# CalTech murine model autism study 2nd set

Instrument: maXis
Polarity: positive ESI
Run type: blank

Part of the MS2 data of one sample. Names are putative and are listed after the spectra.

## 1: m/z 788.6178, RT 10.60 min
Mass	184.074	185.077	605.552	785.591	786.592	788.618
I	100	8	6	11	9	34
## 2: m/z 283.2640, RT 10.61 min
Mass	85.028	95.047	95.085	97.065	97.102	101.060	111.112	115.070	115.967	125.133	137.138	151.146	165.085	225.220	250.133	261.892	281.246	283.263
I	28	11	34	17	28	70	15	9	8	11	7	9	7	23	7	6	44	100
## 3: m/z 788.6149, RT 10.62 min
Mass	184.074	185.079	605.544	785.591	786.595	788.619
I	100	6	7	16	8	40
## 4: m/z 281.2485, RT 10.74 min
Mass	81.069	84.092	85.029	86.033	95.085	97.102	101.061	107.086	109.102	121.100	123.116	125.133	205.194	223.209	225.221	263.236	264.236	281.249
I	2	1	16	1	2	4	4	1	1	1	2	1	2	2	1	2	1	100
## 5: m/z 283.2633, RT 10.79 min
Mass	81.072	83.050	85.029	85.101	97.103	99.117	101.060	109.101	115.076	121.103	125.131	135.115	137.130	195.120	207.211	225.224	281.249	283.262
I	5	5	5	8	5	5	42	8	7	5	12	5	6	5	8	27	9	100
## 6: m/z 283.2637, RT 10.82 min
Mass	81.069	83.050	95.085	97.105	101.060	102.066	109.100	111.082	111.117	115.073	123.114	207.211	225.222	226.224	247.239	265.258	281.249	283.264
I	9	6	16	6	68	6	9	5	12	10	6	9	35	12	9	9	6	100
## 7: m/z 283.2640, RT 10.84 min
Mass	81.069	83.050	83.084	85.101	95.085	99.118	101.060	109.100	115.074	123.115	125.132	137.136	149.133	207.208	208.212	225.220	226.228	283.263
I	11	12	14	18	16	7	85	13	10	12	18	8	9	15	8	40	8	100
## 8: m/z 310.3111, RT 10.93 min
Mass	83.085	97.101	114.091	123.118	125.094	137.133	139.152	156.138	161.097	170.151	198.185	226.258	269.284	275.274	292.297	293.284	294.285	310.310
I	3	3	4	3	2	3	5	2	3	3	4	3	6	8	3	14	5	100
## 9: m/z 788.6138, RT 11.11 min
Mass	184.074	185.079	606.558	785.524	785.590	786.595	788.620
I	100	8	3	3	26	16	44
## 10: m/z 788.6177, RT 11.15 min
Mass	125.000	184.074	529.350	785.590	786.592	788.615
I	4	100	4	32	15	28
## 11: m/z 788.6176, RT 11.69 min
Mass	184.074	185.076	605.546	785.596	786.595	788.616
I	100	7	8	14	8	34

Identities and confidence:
1 (788.6178): Fragment formulas: 605.552 C39H73O4+, 184.074 C5H15NO4P+. Fragments are those of a phosphatidylcholine. Mass fits PC 36:1, C44H86NO8P, as [M+H]+.
2 (283.2640): The ion is C18H35O2+.
3 (788.6149): Fragments are those of a phosphatidylcholine. Mass fits PC 36:1, C44H86NO8P, as [M+H]+.
4 (281.2485): The ion is C18H33O2+.
5 (283.2633): The ion is C18H35O2+.
Possible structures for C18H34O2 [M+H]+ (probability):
  5-tetradecyloxolan-2-one, CCCCCCCCCCCCCCC1CCC(=O)O1, p=0.04
  11E-Hexadecenyl acetate, CCCCC=CCCCCCCCCCCOC(C)=O, p=0.04
  tridecan-4-yl 3-methylbut-2-enoate, CCCCCCCCCC(CCC)OC(=O)C=C(C)C, p=0.03
  other, p=0.89
6 (283.2637): Fragments: 225.222 C15H29O+, 111.117 C8H15+, 101.060 C5H9O2+, 95.085 C7H11+. The ion is C18H35O2+. Confidence 1.00.
7 (283.2640): Fragments: 225.220 C15H29O+, 101.060 C5H9O2+, 85.101 C6H13+. The ion is C18H35O2+. Confidence 0.98.
8 (310.3111): The ion is C20H40NO+.
9 (788.6138): [M+H]+ of PC 36:1, C44H86NO8P (rule-based lipid annotation).
10 (788.6177): Level 3: PC 36:1 | C44H86NO8P | [M+H]+.
11 (788.6176): [M+H]+ of PC 36:1, C44H86NO8P (rule-based lipid annotation).
